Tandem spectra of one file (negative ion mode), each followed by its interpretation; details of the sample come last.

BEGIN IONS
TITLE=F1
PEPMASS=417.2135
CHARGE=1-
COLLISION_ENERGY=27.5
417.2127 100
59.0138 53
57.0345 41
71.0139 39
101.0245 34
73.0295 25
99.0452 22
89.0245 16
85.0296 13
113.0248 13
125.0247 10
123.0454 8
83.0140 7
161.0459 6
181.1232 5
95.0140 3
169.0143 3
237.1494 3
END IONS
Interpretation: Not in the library, but it fragments like a known compound (CC(O)C=CC1C(C)C(OC2OC(CO)C(O)C(O)C2O)C(O)CC1(C)C) offset by +27.9949 = +CO. So [M-H]- of C20H34O9. The formula is firmer than the structure.
Annotated peaks: 417.2127 precursor; 237.1494 C14H21O3-; 161.0459 C6H9O5-; 125.0247 C6H5O3-; 113.0248 C5H5O3-; 101.0245 C4H5O3-; 95.0140 C5H3O2-; 89.0245 C3H5O3-; 85.0296 C4H5O2-; 83.0140 C4H3O2-; 73.0295 C3H5O2-; 71.0139 C3H3O2-; 59.0138 C2H3O2-; 57.0345 C3H5O-

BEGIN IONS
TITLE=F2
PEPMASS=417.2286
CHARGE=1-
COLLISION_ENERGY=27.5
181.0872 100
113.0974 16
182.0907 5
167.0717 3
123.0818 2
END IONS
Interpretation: Best ion formula, uncertain: C24H33O6-.
Annotated peaks: 181.0872 C10H13O3-; 113.0974 C7H13O-

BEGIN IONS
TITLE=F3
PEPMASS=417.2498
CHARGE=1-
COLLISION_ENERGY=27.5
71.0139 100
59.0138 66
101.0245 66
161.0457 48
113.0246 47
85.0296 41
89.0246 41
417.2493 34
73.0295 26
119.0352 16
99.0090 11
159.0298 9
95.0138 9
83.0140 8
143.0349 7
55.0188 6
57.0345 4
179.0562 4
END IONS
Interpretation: Ion formula C21H37O8-; adduct and structure open. Class: Prenol lipids.
Annotated peaks: 417.2493 precursor; 179.0562 C6H11O6-; 161.0457 C6H9O5-; 159.0298 C6H7O5-; 143.0349 C6H7O4-; 119.0352 C4H7O4-; 113.0246 C5H5O3-; 101.0245 C4H5O3-; 99.0090 C4H3O3-; 95.0138 C5H3O2-; 89.0246 C3H5O3-; 85.0296 C4H5O2-; 83.0140 C4H3O2-; 73.0295 C3H5O2-; 71.0139 C3H3O2-; 59.0138 C2H3O2-; 57.0345 C3H5O-; 55.0188 C3H3O-

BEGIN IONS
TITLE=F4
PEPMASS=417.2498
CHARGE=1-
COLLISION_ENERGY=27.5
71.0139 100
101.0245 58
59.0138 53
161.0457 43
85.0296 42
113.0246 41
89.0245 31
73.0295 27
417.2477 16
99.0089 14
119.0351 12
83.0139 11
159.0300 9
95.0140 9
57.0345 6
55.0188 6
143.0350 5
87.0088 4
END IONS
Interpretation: Ion formula C21H37O8-; adduct and structure open. Class: Prenol lipids.
Annotated peaks: 417.2477 precursor; 161.0457 C6H9O5-; 159.0300 C6H7O5-; 143.0350 C6H7O4-; 119.0351 C4H7O4-; 113.0246 C5H5O3-; 101.0245 C4H5O3-; 99.0089 C4H3O3-; 95.0140 C5H3O2-; 89.0245 C3H5O3-; 87.0088 C3H3O3-; 85.0296 C4H5O2-; 83.0139 C4H3O2-; 73.0295 C3H5O2-; 71.0139 C3H3O2-; 59.0138 C2H3O2-; 57.0345 C3H5O-; 55.0188 C3H3O-

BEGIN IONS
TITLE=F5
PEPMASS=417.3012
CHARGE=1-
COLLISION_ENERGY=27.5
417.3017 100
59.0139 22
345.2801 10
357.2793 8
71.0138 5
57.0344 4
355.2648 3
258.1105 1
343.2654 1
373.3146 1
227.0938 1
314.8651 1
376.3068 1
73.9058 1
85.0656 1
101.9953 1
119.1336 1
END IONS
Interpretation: Ion formula C26H41O4-; adduct and structure open.
Annotated peaks: 417.3017 precursor; 357.2793 C24H37O2-; 355.2648 C24H35O2-; 345.2801 C23H37O2-; 343.2654 C23H35O2-; 85.0656 C5H9O-; 71.0138 C3H3O2-; 59.0139 C2H3O2-; 57.0344 C3H5O-

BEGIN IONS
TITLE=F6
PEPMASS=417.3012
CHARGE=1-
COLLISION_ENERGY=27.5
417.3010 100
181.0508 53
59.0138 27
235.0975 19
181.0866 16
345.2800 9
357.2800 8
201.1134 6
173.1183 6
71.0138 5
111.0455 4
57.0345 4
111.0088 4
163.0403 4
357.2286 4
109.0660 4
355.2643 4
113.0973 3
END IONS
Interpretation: Ion formula C26H41O4-; adduct and structure open.
Annotated peaks: 417.3010 precursor; 357.2800 C24H37O2-; 355.2643 C24H35O2-; 345.2800 C23H37O2-; 235.0975 C13H15O4-; 201.1134 C10H17O4-; 181.0866 C10H13O3-; 181.0508 C9H9O4-; 173.1183 C9H17O3-; 163.0403 C9H7O3-; 113.0973 C7H13O-; 111.0455 C6H7O2-; 111.0088 C5H3O3-; 109.0660 C7H9O-; 71.0138 C3H3O2-; 59.0138 C2H3O2-; 57.0345 C3H5O-

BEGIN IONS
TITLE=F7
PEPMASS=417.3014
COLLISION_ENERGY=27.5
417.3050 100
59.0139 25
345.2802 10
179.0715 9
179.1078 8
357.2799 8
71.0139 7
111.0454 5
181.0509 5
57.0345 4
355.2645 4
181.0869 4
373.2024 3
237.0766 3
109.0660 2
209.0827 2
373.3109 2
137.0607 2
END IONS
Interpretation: Unassigned.

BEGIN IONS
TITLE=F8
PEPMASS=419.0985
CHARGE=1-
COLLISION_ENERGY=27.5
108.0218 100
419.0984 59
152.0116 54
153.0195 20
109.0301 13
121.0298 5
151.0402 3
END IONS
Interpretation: C20H19O10-; most likely C20H20O10 as [M-H]-. No structure assigned. Class: Organooxygen compounds.
Annotated peaks: 419.0984 precursor; 153.0195 C7H5O4-; 152.0116 C7H4O4-•; 121.0298 C7H5O2-; 109.0301 C6H5O2-; 108.0218 C6H4O2-•
Possible structures for C20H20O10 [M-H]- (probability): O=C(OCC1OC(Oc2ccc(O)c(C(=O)O)c2)C(O)C(O)C1O)c1ccccc1 (0.47); none of these (0.53)

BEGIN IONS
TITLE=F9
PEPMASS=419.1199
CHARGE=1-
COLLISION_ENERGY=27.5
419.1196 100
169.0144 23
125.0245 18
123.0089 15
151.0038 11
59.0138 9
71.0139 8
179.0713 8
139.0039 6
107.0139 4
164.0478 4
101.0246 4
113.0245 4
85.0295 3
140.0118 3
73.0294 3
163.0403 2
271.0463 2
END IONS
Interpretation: Ion formula C17H23O12-; adduct and structure open.
Annotated peaks: 419.1196 precursor; 271.0463 C11H11O8-; 179.0713 C10H11O3-; 169.0144 C7H5O5-; 164.0478 C9H8O3-•; 163.0403 C9H7O3-; 140.0118 C6H4O4-•; 125.0245 C6H5O3-; 113.0245 C5H5O3-; 101.0246 C4H5O3-; 85.0295 C4H5O2-; 73.0294 C3H5O2-; 71.0139 C3H3O2-; 59.0138 C2H3O2-

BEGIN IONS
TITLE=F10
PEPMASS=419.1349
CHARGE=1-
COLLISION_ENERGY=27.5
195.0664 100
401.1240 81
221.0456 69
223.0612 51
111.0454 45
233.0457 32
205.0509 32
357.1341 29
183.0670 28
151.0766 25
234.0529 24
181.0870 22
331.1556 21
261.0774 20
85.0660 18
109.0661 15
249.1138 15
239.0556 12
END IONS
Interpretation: Ion formula C21H23O9-; adduct and structure open.
Annotated peaks: 401.1240 C21H21O8-; 357.1341 C20H21O6-; 331.1556 C19H23O5-; 261.0774 C14H13O5-; 249.1138 C14H17O4-; 239.0556 C11H11O6-; 234.0529 C12H10O5-•; 233.0457 C12H9O5-; 223.0612 C11H11O5-; 221.0456 C11H9O5-; 205.0509 C11H9O4-; 195.0664 C10H11O4-; 183.0670 C9H11O4-; 181.0870 C10H13O3-; 151.0766 C9H11O2-; 111.0454 C6H7O2-; 109.0661 C7H9O-; 85.0660 C5H9O-

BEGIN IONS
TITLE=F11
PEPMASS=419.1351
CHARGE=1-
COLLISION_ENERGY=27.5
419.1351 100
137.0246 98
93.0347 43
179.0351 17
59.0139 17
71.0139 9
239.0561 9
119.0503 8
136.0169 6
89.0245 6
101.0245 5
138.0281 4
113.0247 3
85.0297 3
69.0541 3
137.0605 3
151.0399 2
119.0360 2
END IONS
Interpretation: C21H23O9-; most likely C21H24O9 as [M-H]-. No structure assigned. Class: Organooxygen compounds.
Annotated peaks: 419.1351 precursor; 239.0561 C11H11O6-; 179.0351 C9H7O4-; 137.0246 C7H5O3-; 119.0503 C8H7O-; 101.0245 C4H5O3-; 93.0347 C6H5O-; 89.0245 C3H5O3-; 71.0139 C3H3O2-; 59.0139 C2H3O2-
Possible structures for C21H24O9 [M-H]- (probability): O=C(OCC1OC(OCCc2ccc(O)cc2)C(O)C(O)C1O)c1ccc(O)cc1 (in silico) (0.20); O=C(OC1C(OCCc2ccc(O)cc2)OC(CO)C(O)C1O)c1ccc(O)cc1 (0.04); none of these (0.76)

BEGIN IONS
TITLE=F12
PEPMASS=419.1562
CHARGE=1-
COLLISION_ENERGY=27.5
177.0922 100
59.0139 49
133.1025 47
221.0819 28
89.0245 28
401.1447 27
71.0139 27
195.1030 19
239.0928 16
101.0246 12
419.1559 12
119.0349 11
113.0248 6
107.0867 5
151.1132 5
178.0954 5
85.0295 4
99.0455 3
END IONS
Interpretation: C18H27O11-; most likely C18H28O11 as [M-H]-. No structure assigned.
Annotated peaks: 419.1559 precursor; 401.1447 C18H25O10-; 239.0928 C12H15O5-; 221.0819 C12H13O4-; 195.1030 C11H15O3-; 177.0922 C11H13O2-; 151.1132 C10H15O-; 133.1025 C10H13-; 119.0349 C4H7O4-; 113.0248 C5H5O3-; 107.0867 C8H11-; 101.0246 C4H5O3-; 89.0245 C3H5O3-; 71.0139 C3H3O2-; 59.0139 C2H3O2-

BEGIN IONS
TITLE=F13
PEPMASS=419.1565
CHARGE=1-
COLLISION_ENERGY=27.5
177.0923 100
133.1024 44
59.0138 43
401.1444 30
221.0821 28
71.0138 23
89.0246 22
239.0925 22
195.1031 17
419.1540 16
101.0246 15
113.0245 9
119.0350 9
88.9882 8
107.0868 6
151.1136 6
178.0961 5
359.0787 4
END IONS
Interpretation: C18H27O11-; most likely C18H28O11 as [M-H]-. No structure assigned.
Annotated peaks: 419.1540 precursor; 401.1444 C18H25O10-; 239.0925 C12H15O5-; 221.0821 C12H13O4-; 195.1031 C11H15O3-; 177.0923 C11H13O2-; 151.1136 C10H15O-; 133.1024 C10H13-; 119.0350 C4H7O4-; 113.0245 C5H5O3-; 107.0868 C8H11-; 101.0246 C4H5O3-; 89.0246 C3H5O3-; 88.9882 C2HO4-; 71.0138 C3H3O2-; 59.0138 C2H3O2-

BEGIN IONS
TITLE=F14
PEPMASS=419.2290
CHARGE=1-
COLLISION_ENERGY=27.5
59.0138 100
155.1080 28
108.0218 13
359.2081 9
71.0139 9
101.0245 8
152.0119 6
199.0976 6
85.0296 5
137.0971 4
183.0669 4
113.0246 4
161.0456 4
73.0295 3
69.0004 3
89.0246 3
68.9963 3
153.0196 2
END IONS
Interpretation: Best ion formula, uncertain: C20H35O9-.
Annotated peaks: 359.2081 C18H31O7-; 199.0976 C10H15O4-; 183.0669 C9H11O4-; 155.1080 C9H15O2-; 137.0971 C9H13O-; 108.0218 C6H4O2-•; 101.0245 C4H5O3-; 85.0296 C4H5O2-; 71.0139 C3H3O2-; 59.0138 C2H3O2-

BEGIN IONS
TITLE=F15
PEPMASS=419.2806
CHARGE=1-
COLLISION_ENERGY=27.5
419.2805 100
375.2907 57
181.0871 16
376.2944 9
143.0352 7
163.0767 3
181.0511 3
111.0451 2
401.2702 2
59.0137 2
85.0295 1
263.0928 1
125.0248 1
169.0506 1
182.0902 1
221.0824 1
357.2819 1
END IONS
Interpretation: C25H39O5-; most likely C25H40O5 as [M-H]-. No structure assigned.
Annotated peaks: 419.2805 precursor; 375.2907 C24H39O3-; 181.0871 C10H13O3-; 181.0511 C9H9O4-; 163.0767 C10H11O2-; 143.0352 C6H7O4-

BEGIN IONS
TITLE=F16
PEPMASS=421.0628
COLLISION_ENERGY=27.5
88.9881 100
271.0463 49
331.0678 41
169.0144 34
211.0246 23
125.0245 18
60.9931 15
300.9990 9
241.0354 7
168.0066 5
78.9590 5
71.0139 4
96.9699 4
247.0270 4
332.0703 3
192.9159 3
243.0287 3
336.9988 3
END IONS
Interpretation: No annotation.

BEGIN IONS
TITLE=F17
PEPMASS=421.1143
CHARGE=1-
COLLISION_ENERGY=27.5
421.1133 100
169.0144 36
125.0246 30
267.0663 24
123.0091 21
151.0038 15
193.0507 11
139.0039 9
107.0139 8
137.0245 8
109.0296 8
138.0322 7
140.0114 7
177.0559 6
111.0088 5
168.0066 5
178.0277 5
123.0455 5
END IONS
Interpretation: C20H21O10-; most likely C20H22O10 as [M-H]-. No structure assigned. Class: Benzene and substituted derivatives.
Annotated peaks: 421.1133 precursor; 267.0663 C16H11O4-; 193.0507 C10H9O4-; 178.0277 C9H6O4-•; 177.0559 C10H9O3-; 169.0144 C7H5O5-; 168.0066 C7H4O5-•; 140.0114 C6H4O4-•; 138.0322 C7H6O3-•; 137.0245 C7H5O3-; 125.0246 C6H5O3-; 123.0455 C7H7O2-; 111.0088 C5H3O3-; 109.0296 C6H5O2-

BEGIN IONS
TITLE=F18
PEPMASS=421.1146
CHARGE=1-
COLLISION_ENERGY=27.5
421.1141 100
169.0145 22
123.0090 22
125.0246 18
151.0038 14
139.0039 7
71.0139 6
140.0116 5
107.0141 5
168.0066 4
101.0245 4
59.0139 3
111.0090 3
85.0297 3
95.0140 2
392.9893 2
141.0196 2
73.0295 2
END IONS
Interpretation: C20H21O10-; most likely C20H22O10 as [M-H]-. No structure assigned. Class: Benzene and substituted derivatives.
Annotated peaks: 421.1141 precursor; 169.0145 C7H5O5-; 168.0066 C7H4O5-•; 141.0196 C6H5O4-; 140.0116 C6H4O4-•; 125.0246 C6H5O3-; 111.0090 C5H3O3-; 101.0245 C4H5O3-; 95.0140 C5H3O2-; 85.0297 C4H5O2-; 73.0295 C3H5O2-; 71.0139 C3H3O2-; 59.0139 C2H3O2-

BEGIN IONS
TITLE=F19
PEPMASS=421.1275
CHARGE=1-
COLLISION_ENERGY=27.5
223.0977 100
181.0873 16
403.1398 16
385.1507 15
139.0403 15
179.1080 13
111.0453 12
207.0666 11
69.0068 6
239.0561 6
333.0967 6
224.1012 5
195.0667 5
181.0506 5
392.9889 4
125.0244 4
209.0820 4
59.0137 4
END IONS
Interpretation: Ion formula C18H26ClO9-; adduct and structure open.
Annotated peaks: 385.1507 C18H25O9-; 333.0967 C11H22ClO9-; 239.0561 C11H11O6-; 223.0977 C12H15O4-; 207.0666 C11H11O4-; 195.0667 C10H11O4-; 181.0873 C10H13O3-; 181.0506 C9H9O4-; 179.1080 C11H15O2-; 139.0403 C7H7O3-; 125.0244 C6H5O3-; 111.0453 C6H7O2-

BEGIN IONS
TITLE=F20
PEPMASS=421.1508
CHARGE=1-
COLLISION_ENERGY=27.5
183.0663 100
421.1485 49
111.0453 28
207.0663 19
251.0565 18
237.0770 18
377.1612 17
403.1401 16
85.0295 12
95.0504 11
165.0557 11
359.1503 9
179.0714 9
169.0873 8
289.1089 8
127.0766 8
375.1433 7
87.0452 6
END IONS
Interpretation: Ion formula C21H25O9-; adduct and structure open.
Annotated peaks: 421.1485 precursor; 403.1401 C21H23O8-; 377.1612 C20H25O7-; 359.1503 C20H23O6-; 289.1089 C16H17O5-; 251.0565 C12H11O6-; 237.0770 C12H13O5-; 207.0663 C11H11O4-; 183.0663 C9H11O4-; 179.0714 C10H11O3-; 169.0873 C9H13O3-; 165.0557 C9H9O3-; 127.0766 C7H11O2-; 111.0453 C6H7O2-; 95.0504 C6H7O-; 87.0452 C4H7O2-; 85.0295 C4H5O2-

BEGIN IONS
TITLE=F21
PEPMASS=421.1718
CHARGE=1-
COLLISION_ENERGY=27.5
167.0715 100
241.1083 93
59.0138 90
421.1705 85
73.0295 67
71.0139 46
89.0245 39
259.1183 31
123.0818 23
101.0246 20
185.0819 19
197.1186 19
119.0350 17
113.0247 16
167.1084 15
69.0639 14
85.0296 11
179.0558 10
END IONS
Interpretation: Ion formula C18H29O11-; adduct and structure open.
Annotated peaks: 421.1705 precursor; 259.1183 C12H19O6-; 241.1083 C12H17O5-; 197.1186 C11H17O3-; 185.0819 C9H13O4-; 179.0558 C6H11O6-; 167.1084 C10H15O2-; 167.0715 C9H11O3-; 123.0818 C8H11O-; 119.0350 C4H7O4-; 113.0247 C5H5O3-; 101.0246 C4H5O3-; 89.0245 C3H5O3-; 85.0296 C4H5O2-; 73.0295 C3H5O2-; 71.0139 C3H3O2-; 59.0138 C2H3O2-

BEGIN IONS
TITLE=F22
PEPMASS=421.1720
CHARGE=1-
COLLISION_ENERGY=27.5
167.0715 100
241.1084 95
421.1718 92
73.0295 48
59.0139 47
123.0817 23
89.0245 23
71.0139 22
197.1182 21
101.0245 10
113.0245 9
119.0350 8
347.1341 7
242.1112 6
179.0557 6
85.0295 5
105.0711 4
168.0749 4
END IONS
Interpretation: Ion formula C18H29O11-; adduct and structure open.
Annotated peaks: 421.1718 precursor; 347.1341 C15H23O9-; 241.1084 C12H17O5-; 197.1182 C11H17O3-; 179.0557 C6H11O6-; 167.0715 C9H11O3-; 123.0817 C8H11O-; 119.0350 C4H7O4-; 113.0245 C5H5O3-; 105.0711 C8H9-; 101.0245 C4H5O3-; 89.0245 C3H5O3-; 85.0295 C4H5O2-; 73.0295 C3H5O2-; 71.0139 C3H3O2-; 59.0139 C2H3O2-

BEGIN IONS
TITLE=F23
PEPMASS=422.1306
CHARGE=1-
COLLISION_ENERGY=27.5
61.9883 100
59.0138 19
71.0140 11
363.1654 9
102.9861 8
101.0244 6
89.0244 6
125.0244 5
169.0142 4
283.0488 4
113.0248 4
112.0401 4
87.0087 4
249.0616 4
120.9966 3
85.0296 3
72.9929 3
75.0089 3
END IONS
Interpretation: Formula only (level 4): ion C16H24NO12-; adduct uncertain.
Annotated peaks: 169.0142 C7H5O5-; 125.0244 C6H5O3-; 113.0248 C5H5O3-; 101.0244 C4H5O3-; 89.0244 C3H5O3-; 71.0140 C3H3O2-; 59.0138 C2H3O2-

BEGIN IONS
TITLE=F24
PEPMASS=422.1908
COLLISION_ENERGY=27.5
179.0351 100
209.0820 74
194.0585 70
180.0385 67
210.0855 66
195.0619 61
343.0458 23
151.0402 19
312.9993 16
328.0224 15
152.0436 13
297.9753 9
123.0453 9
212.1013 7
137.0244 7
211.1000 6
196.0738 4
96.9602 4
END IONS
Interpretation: No confident match or formula.

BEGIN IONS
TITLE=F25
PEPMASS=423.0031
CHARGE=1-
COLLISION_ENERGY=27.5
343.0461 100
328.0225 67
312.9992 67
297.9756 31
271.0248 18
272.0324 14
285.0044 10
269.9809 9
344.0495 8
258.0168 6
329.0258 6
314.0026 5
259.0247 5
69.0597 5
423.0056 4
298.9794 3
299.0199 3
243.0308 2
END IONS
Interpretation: Ion formula C17H11O11S-; adduct and structure open. Class: Tannins.
Annotated peaks: 423.0056 precursor; 343.0461 C17H11O8-; 272.0324 C14H8O6-•; 259.0247 C13H7O6-

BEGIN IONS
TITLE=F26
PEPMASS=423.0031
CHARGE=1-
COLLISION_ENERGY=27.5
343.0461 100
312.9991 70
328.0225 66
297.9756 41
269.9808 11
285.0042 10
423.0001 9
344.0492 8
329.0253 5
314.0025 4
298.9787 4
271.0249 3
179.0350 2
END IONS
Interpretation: Ion formula C17H11O11S-; adduct and structure open. Class: Tannins.
Annotated peaks: 423.0001 precursor; 343.0461 C17H11O8-

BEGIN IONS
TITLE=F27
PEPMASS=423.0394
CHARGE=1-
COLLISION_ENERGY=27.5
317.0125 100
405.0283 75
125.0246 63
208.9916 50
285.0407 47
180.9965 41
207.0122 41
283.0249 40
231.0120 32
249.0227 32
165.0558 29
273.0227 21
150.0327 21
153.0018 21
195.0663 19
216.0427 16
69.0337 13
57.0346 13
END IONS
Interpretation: Ion C18H15O10S-; neutral C18H16O10S, RDBE 11; structure open.
Annotated peaks: 405.0283 C18H13O9S-; 317.0125 C15H9O6S-; 285.0407 C15H9O6-; 273.0227 C14H9O4S-; 249.0227 C12H9O4S-; 231.0120 C12H7O3S-; 216.0427 C12H8O4-•; 208.9916 C9H5O4S-; 207.0122 C10H7O3S-; 195.0663 C10H11O4-; 180.9965 C8H5O3S-; 165.0558 C9H9O3-; 153.0018 C7H5O2S-; 150.0327 C8H6O3-•; 125.0246 C6H5O3-; 69.0337 C4H5O-; 57.0346 C3H5O-

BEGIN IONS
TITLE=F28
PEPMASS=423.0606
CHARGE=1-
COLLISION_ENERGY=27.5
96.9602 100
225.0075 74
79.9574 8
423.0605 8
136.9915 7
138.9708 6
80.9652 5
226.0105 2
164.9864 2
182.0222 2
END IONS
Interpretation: C15H19O12S-; most likely C15H20O12S as [M-H]-. No structure assigned. Class: Benzene and substituted derivatives.
Annotated peaks: 423.0605 precursor; 225.0075 C6H9O7S-; 138.9708 C2H3O5S-; 136.9915 C3H5O4S-; 96.9602 HO4S-; 80.9652 HO3S-
Possible structures for C15H20O12S [M-H]- (probability): COc1cc(C(=O)O)cc(OC)c1OC1OC(C)C(OS(=O)(=O)O)C(O)C1O (in silico) (0.09); COc1cc(C(=O)O)cc(OC)c1OC1OC(COS(=O)(=O)O)CC(O)C1O (in silico) (0.03); none of these (0.88)

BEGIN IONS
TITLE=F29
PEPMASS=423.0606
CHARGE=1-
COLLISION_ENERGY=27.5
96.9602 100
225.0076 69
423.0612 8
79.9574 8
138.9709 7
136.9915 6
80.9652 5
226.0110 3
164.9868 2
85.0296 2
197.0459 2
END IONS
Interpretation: C15H19O12S-; most likely C15H20O12S as [M-H]-. No structure assigned. Class: Benzene and substituted derivatives.
Annotated peaks: 423.0612 precursor; 225.0076 C6H9O7S-; 138.9709 C2H3O5S-; 136.9915 C3H5O4S-; 96.9602 HO4S-; 80.9652 HO3S-
Possible structures for C15H20O12S [M-H]- (probability): COc1cc(C(=O)O)cc(OC)c1OC1OC(C)C(OS(=O)(=O)O)C(O)C1O (in silico) (0.09); COc1cc(C(=O)O)cc(OC)c1OC1OC(COS(=O)(=O)O)CC(O)C1O (in silico) (0.03); none of these (0.88)

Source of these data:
Source given for the study: Callistemon rigidus
Acquired on: Q Exactive
Title: Reference metabolome of Callistemon rigidus, several tissues, redundant spectra removed
